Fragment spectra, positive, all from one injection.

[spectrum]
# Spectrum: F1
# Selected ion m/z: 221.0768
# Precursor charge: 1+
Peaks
[57.070, 580] C4H9+ loss of C3H4N2O6, [59.050, 1219] C3H7O+ loss of C4H6N2O5,
[60.045, 10000] C2H6NO+ loss of C5H7NO5, [70.029, 5762] C3H4NO+ loss of C4H9NO5,
[71.887, 564], [74.024, 5894] C2H4NO2+ loss of C5H9NO4,
[76.964, 518], [84.045, 1373] C4H6NO+ loss of C3H7NO5,
[84.081, 976] C5H10N+ loss of C2H3NO6, [87.044, 1346] C4H7O2+ loss of C3H6N2O4,
[88.040, 2433] C3H6NO2+ loss of C4H7NO4, [106.050, 8315] C3H8NO3+ loss of C4H5NO3,
[130.050, 4976] C5H8NO3+ loss of C2H5NO3, [140.052, 766],
[157.062, 905] C6H9N2O3+ loss of CH2O2 + H2O, [175.071, 2942] C6H11N2O4+ loss of CH2O2,
[186.039, 1195], [203.066, 5210] C7H11N2O5+ loss of H2O,
[221.075, 3325] C7H13N2O6+ precursor
Result: Ion C7H13N2O6+, likely [M+H]+ of C7H12N2O6; structure open. Retention time: 3.0 min. CE 57.
Chance of each structure for C7H12N2O6 [M+H]+: beta-Aspartylserine, NC(CC(=O)NC(CO)C(=O)O)C(=O)O: 0.43 | not listed: 0.57

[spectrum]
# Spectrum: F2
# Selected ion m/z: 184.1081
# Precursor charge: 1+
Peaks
[56.050, 367] C3H6N+ loss of C5H8N2O2, [67.042, 327],
[68.050, 1378] C4H6N+ loss of C4H8N2O2, [70.065, 439] C4H8N+ loss of C4H6N2O2,
[82.066, 421] C5H8N+ loss of C3H6N2O2, [86.097, 997],
[95.061, 1959] C5H7N2+ loss of C3H7NO2, [97.076, 399] C5H9N2+ loss of C3H5NO2,
[98.984, 419], [109.076, 5635] C6H9N2+ loss of C2H5NO2,
[110.084, 8735], [111.092, 726] C6H11N2+ loss of C2H3NO2,
[123.092, 3059] C7H11N2+ loss of CH3NO2, [125.000, 806],
[139.086, 867] C7H11N2O+ loss of CH3NO, [140.118, 3325] C7H14N3+ loss of CO2,
[184.108, 10000] C8H14N3O2+ precursor
Result: Level 3: related to the [M+H]+ ion of 1-Methyl-L-histidine, Cn1cnc(CC(N)C(=O)O)c1, with +CH2 (+14.0157 Da). Ion C8H14N3O2+, neutral C8H13N3O2. Probably one more CH2 (methylated form or homolog); the site is not known. The scaffold is a hypothesis. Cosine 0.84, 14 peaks. Retention time: 2.9 min. CE 57.

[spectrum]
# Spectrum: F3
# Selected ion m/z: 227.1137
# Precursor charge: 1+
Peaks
[56.050, 482] C3H6N+ loss of C6H9N3O3, [68.050, 343] C4H6N+ loss of C5H9N3O3,
[83.061, 2041] C4H7N2+ (piece *Cc1c[nH]cn1), [93.045, 1359] C5H5N2+ loss of C4H10N2O3,
[95.061, 1123] C5H7N2+ loss of C4H8N2O3, [110.072, 10000] C5H8N3+ histidine immonium,
[122.071, 1047] C6H8N3+ loss of C3H7NO3, [156.077, 3440] C6H10N3O2+ (piece *NC(Cc1c[nH]cn1)C(=O)O),
[164.082, 749] C8H10N3O+ loss of CH5NO2, [180.077, 476] C8H10N3O2+ loss of CH5NO,
[181.108, 827] C8H13N4O+ loss of CH2O2, [209.102, 358],
[210.087, 2583] C9H12N3O3+ loss of NH3, [227.114, 2666] C9H15N4O3+ precursor
Result: [M+H]+, C9H14N4O3, NCCC(=O)NC(Cc1c[nH]cn1)C(=O)O, Carnosine [level 2]. Retention time: 3.0 min. CE 57.

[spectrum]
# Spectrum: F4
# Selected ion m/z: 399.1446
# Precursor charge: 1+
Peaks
[56.050, 2233] C3H6N+, [74.061, 635] C3H8NO+,
[86.012, 421], [97.029, 4922] C5H5O2+,
[102.055, 1777] C4H8NO2+, [103.023, 523],
[119.036, 1010], [136.062, 6655],
[250.093, 10000], [250.141, 584],
[264.090, 546] C10H18NO5S+ (piece *C1OC(C[S+](C)CCC(N)C(=O)[O-])C(O)C1O), [298.098, 2014] C11H16N5O3S+ loss of C4H7NO2,
[339.317, 515]
Result: C15H22N6O5S, seen as [M+H]+. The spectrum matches S-adenosyl-L-methionine, C[S+](CCC(N)C(=O)[O-])CC1OC(n2cnc3c(N)ncnc32)C(O)C1O (MSI level 2). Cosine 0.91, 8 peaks. Retention time: 3.0 min. CE 57.

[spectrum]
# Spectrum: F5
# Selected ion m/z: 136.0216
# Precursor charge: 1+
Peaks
[50.964, 228], [65.039, 551] C5H5+ loss of C2HNS,
[67.030, 241], [91.055, 495],
[109.011, 1907] C6H5S+ loss of HCN, [119.036, 956],
[136.022, 10000] C7H6NS+ precursor
Result: The ion is C7H6NS+. Retention time: 3.7 min. CE 57.

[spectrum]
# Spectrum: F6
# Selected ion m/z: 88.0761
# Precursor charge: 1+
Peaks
[58.066, 767] C3H8N+ loss of CH2O, [60.081, 2858] C3H10N+ loss of CO,
[70.066, 3629] C4H8N+ loss of H2O, [72.999, 618],
[88.076, 10000] C4H10NO+ precursor
Result: The ion is C4H10NO+. Retention time: 3.4 min. CE 57.
Chance of each structure for C4H9NO [M+H]+: 1-ethylaziridin-2-ol, CCN1CC1O: 0.18 | 2-(methylamino)prop-2-en-1-ol, C=C(CO)NC: 0.11 | 3-aminobut-3-en-2-ol, C=C(N)C(C)O: 0.10 | 2-(1-Aziridinyl)ethanol, OCCN1CC1: 0.06 | not listed: 0.55

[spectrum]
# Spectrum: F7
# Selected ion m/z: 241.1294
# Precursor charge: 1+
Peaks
[54.034, 219], [56.050, 431],
[67.042, 265], [68.050, 1128] C4H6N+ loss of C6H11N3O3,
[81.045, 291] C4H5N2+ (piece *c1cncn1C), [83.061, 936] C4H7N2+ (piece *c1cncn1C),
[95.061, 2219] C5H7N2+ (piece *Cc1cncn1C), [96.069, 2886],
[97.076, 874] C5H9N2+ (piece *Cc1cncn1C), [107.060, 335] C6H7N2+ loss of C4H10N2O3,
[109.076, 5659] C6H9N2+ loss of C4H8N2O3, [110.072, 764],
[124.087, 2722] C6H10N3+ loss of C4H7NO3, [126.022, 279],
[126.103, 1737] C6H12N3+ loss of C4H5NO3, [135.055, 266] C7H7N2O+ loss of C3H10N2O2,
[136.087, 339], [150.103, 215] C8H12N3+ loss of C2H5NO3,
[153.066, 803] C7H9N2O2+ (piece *C(Cc1cncn1C)C(=O)O), [156.077, 442],
[170.092, 2910] C7H12N3O2+ loss of C3H5NO, [178.097, 313],
[194.093, 268] C9H12N3O2+ loss of CH5NO, [195.124, 267],
[197.140, 294] C9H17N4O+ loss of CO2, [212.103, 227] C9H14N3O3+ loss of CH3N,
[224.103, 1699] C10H14N3O3+ loss of NH3, [241.130, 10000] C10H17N4O3+ precursor
Result: C10H16N4O3, seen as [M+H]+. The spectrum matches Anserine, Cn1cncc1CC(N=C(O)CCN)C(=O)O (MSI level 2). No standard was run, so an isomer is possible. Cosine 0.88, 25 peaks. Retention time: 2.9 min. CE 57.

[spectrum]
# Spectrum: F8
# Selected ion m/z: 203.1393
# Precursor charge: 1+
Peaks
[70.066, 10000] C4H8N+ loss of C5H11NO3, [71.061, 3447] C3H7N2+ loss of C6H12O3,
[72.081, 460] C4H10N+ loss of C5H9NO3, [84.081, 1102] C5H10N+ loss of C4H9NO3,
[88.087, 2333], [115.087, 368],
[116.071, 2822] C5H10NO2+ loss of C4H9NO, [130.086, 450] C6H12NO2+ loss of C3H7NO,
[133.097, 520] C5H13N2O2+ loss of C4H6O, [158.093, 390],
[158.129, 1704], [172.108, 668]
Result: Ion C9H19N2O3+, likely [M+H]+ of C9H18N2O3; structure open. Retention time: 2.9 min. CE 57.

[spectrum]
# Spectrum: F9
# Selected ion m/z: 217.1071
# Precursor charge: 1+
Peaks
[51.024, 545] C4H3+ loss of C6H14O5, [53.039, 591] C4H5+ loss of C6H12O5,
[55.055, 4092] C4H7+ loss of C6H10O5, [59.050, 516] C3H7O+ loss of C7H10O4,
[69.034, 612] C4H5O+ loss of C6H12O4, [83.050, 3311] C5H7O+ loss of C5H10O4,
[89.060, 1041] C4H9O2+ loss of C6H8O3, [95.050, 789] C6H7O+ loss of C4H10O4,
[95.897, 523], [96.053, 1622],
[98.984, 690], [101.060, 2267] C5H9O2+ loss of C5H8O3,
[111.044, 5342] C6H7O2+ loss of C4H10O3, [113.060, 632] C6H9O2+ loss of C4H8O3,
[129.055, 2546] C6H9O3+ loss of C4H8O2, [139.016, 729],
[142.996, 500], [143.999, 1407],
[155.070, 6636] C8H11O3+ loss of C2H6O2, [161.026, 823],
[173.081, 7705] C8H13O4+ loss of C2H4O, [199.097, 577] C10H15O4+ loss of H2O,
[217.107, 10000] C10H17O5+ precursor
Result: Ion C10H17O5+, likely [M+H]+ of C10H16O5; structure open. Retention time: 3.4 min. CE 57.
Chance of each structure: Lactone G (AA-DEG), O=C1CCCCC(=O)OCCOCCO1 as [M+H]+: 0.30 | bis(2-hydroxyethyl) hexanedioate, O=C(CCCCC(=O)OCCO)OCCO as [M+H-H2O]+: 0.17 | not listed: 0.53

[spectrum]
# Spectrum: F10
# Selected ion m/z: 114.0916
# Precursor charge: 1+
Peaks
[55.018, 172] C3H3O+ loss of C3H9N, [55.055, 380] C4H7+ loss of C2H5NO,
[55.935, 114], [67.055, 106] C5H7+ loss of CH5NO,
[68.050, 197] C4H6N+ loss of C2H6O, [69.070, 941] C5H9+ loss of CH3NO,
[71.086, 107] C5H11+ loss of HNCO, [72.081, 167] C4H10N+ loss of C2H2O,
[72.938, 775], [79.055, 1190] C6H7+ loss of H2O + NH3,
[83.097, 77], [83.923, 74],
[84.081, 99] C5H10N+ loss of CH2O, [86.072, 96],
[86.097, 119] C5H12N+ loss of CO, [90.948, 527],
[95.049, 87], [96.081, 876] C6H10N+ loss of H2O,
[97.065, 210] C6H9O+ loss of NH3, [114.092, 10000] C6H12NO+ precursor
Result: The ion is C6H12NO+. Retention time: 3.5 min. CE 57.

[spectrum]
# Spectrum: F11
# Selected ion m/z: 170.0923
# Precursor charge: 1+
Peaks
[54.034, 330], [56.050, 950] C3H6N+ loss of C4H6N2O2,
[68.050, 1375] C4H6N+ loss of C3H6N2O2, [81.045, 1277] C4H5N2+ loss of C3H7NO2,
[83.061, 2053] C4H7N2+ loss of C3H5NO2, [95.061, 4067] C5H7N2+ loss of C2H5NO2,
[96.069, 8745], [97.076, 2072] C5H9N2+ loss of C2H3NO2,
[109.076, 5781] C6H9N2+ loss of CH3NO2, [124.087, 8765] C6H10N3+ loss of CH2O2,
[125.071, 698] C6H9N2O+ loss of CH3NO, [126.103, 2037] C6H12N3+ loss of CO2,
[153.066, 324], [170.092, 10000] C7H12N3O2+ precursor
Result: The ion is C7H12N3O2+. May be an in-source fragment of F7. Retention time: 2.9 min. CE 57.

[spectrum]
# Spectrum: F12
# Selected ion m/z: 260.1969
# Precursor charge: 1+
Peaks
[58.066, 394], [72.045, 376],
[84.081, 10000] C5H10N+ loss of C7H16N2O3, [100.076, 6509] C5H10NO+ loss of C7H16N2O2,
[144.102, 6523] C7H14NO2+ loss of C5H12N2O, [171.149, 3516] C9H19N2O+ loss of C3H7NO2,
[260.197, 6069] C12H26N3O3+ precursor
Result: Ion C12H26N3O3+, likely [M+H]+ of C12H25N3O3; structure open. Retention time: 2.9 min. CE 57.
Chance of each structure for C12H25N3O3 [M+H]+: CC(=O)NCCCNCCCCNCCC(=O)O (in silico): 0.22 | not listed: 0.78

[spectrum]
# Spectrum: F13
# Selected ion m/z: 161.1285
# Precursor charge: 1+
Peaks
[56.050, 787] C3H6N+ loss of C4H11NO2, [72.081, 1744],
[84.081, 10000] C5H10N+ loss of C2H7NO2, [98.061, 371],
[98.097, 829] C6H12N+ loss of CH5NO2, [126.092, 1150],
[130.086, 2725] C6H12NO2+ loss of CH5N, [144.102, 873] C7H14NO2+ loss of NH3,
[161.129, 1102] C7H17N2O2+ precursor
Result: C7H16N2O2, seen as [M+H]+. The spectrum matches N-Methyllysine, CNCCCCC(N)C(=O)O (MSI level 2). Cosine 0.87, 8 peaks. Retention time: 2.9 min. CE 57.

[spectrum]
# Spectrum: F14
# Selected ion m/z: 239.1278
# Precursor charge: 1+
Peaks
[59.050, 5513] C3H7O+ loss of C10H12O3, [66.033, 1008],
[68.978, 928], [91.055, 3313] C7H7+ loss of C6H12O4,
[95.050, 2715] C6H7O+ loss of C7H12O3, [105.034, 10000] C7H5O+ loss of C6H14O3,
[163.075, 8286] C10H11O2+ loss of C3H8O2, [214.156, 991],
[214.888, 1279]
Result: Ion C13H19O4+, likely [M+H]+ of C13H18O4; structure open. Retention time: 3.5 min. CE 57.
Chance of each structure for C13H18O4 [M+H]+: 2-[2-(2-methoxyethoxy)ethoxy]-1-phenylethanone, COCCOCCOCC(=O)c1ccccc1: 0.14 | 1-(2-hydroxypropoxy)propan-2-yl benzoate, CC(O)COCC(C)OC(=O)c1ccccc1: 0.09 | not listed: 0.77

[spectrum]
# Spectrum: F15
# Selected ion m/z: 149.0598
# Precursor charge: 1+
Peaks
[53.039, 548] C4H5+ loss of C5H4O2, [65.039, 10000] C5H5+ loss of C4H4O2,
[93.034, 1147] C6H5O+ loss of C3H4O, [95.050, 2240] C6H7O+ loss of C3H2O,
[105.034, 6993] C7H5O+ loss of C2H4O, [111.044, 1138] C6H7O2+ loss of C3H2,
[121.029, 7445] C7H5O2+ loss of C2H4, [121.040, 1939],
[149.060, 3549] C9H9O2+ precursor
Result: The ion is C9H9O2+. Retention time: 3.4 min. CE 57.
Chance of each structure for C9H10O3 [M+H-H2O]+: Ethyl salicylate, CCOC(=O)c1ccccc1O: 0.36 | 2-Ethoxybenzoic acid, CCOc1ccccc1C(=O)O: 0.03 | not listed: 0.61

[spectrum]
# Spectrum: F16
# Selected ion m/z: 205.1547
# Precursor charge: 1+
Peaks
[55.055, 1488] C4H7+ loss of C5H14N2O3, [56.050, 1107] C3H6N+ loss of C6H15NO3,
[57.070, 180], [58.066, 242] C3H8N+ loss of C6H13NO3,
[60.081, 4067] C3H10N+ loss of C6H11NO3, [65.039, 297] C5H5+ loss of C4H16N2O3,
[67.055, 310] C5H7+ loss of C4H14N2O3, [71.050, 1483] C4H7O+ loss of C5H14N2O2,
[74.024, 346] C2H4NO2+ loss of C7H17NO, [82.066, 1375] C5H8N+ loss of C4H13NO3,
[83.050, 2445] C5H7O+ loss of C4H14N2O2, [84.045, 159],
[84.081, 529] C5H10N+ loss of C4H11NO3, [100.076, 4573] C5H10NO+ loss of C4H11NO2,
[110.060, 1045] C6H8NO+ loss of C3H13NO2, [128.071, 4495] C6H10NO2+ loss of C3H11NO,
[130.123, 3792] C7H16NO+ loss of C2H5NO2, [143.154, 1135] C8H19N2+ loss of CH2O3,
[146.081, 3064] C6H12NO3+ loss of C3H9N, [149.023, 1375],
[205.155, 10000] C9H21N2O3+ precursor
Result: The ion is C9H21N2O3+. Retention time: 2.9 min. CE 57.

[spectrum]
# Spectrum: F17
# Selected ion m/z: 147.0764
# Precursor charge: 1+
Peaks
[56.050, 907] C3H6N+ loss of C2H5NO3, [84.045, 10000] C4H6NO+ loss of CH5NO2,
[94.009, 302], [101.072, 562] C4H9N2O+ loss of CH2O2,
[123.965, 392], [130.050, 4536] C5H8NO3+ loss of NH3
Result: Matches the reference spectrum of Glutamine. Formula C5H10N2O3, ion [M+H]+, structure N=C(O)CCC(N)C(=O)O. Stereochemistry is not determined. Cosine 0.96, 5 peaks. Retention time: 2.8 min. CE 57.

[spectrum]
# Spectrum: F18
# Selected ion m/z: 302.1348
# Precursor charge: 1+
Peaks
[68.050, 348], [95.061, 1823] C5H7N2+,
[96.069, 3267], [97.076, 692] C5H9N2+,
[109.076, 1786] C6H9N2+ loss of C6H11NO6, [126.103, 919] C6H12N3+ loss of C6H8O6,
[170.092, 10000] C7H12N3O2+ loss of C5H8O4, [302.135, 2532] C12H20N3O6+ precursor
Result: The ion is C12H20N3O6+. Retention time: 3.0 min. CE 57.
Chance of each structure: C[n+]1cc(CC(N)C(=O)O)n(C2OC(CO)C(O)C2O)c1 as [M]+: 0.20 | Cn1cncc1CC(NC1OC(CO)C(O)C1O)C(=O)O as [M+H]+ (in silico): 0.16 | not listed: 0.64

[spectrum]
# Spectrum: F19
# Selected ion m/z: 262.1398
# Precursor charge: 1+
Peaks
[56.050, 478], [70.029, 547],
[70.066, 685], [74.024, 831] C2H4NO2+ loss of C8H16N2O3,
[84.081, 10000] C5H10N+ loss of C5H10N2O5, [129.102, 635] C6H13N2O+ loss of C4H7NO4,
[130.087, 1735] C6H12NO2+ loss of C4H8N2O3, [147.113, 2126] C6H15N2O2+ loss of C4H5NO3,
[198.124, 385], [199.107, 1193] C9H15N2O3+ loss of CH5NO2,
[216.134, 336], [244.129, 431] C10H18N3O4+ loss of H2O,
[245.113, 825] C10H17N2O5+ loss of NH3, [262.140, 6104] C10H20N3O5+ precursor
Result: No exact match. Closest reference: N2-Formyl Lysine, NCCCCC(N=CO)C(=O)O ([M+H]+ 175.1077), shifted by +87.0320 (+C3H5NO2). That gives C10H19N3O5 ([M+H]+). The formula is firmer than the structure. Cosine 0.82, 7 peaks. Retention time: 3.0 min. CE 57.

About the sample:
Mass spectrometer: Thermo Q Exactive HF hybrid Orbitrap
Preparation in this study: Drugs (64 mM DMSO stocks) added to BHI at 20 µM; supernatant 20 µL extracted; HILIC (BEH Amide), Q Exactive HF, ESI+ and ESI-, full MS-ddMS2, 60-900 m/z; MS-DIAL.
Medium: Brain Heart Infusion
Material: bacterial growth medium
Run type: medium control
Sample metadata: chromatography: HILIC; ACQUITY UPLC BEH Amide (150 x 2.1mm,1.7um)
Dataset: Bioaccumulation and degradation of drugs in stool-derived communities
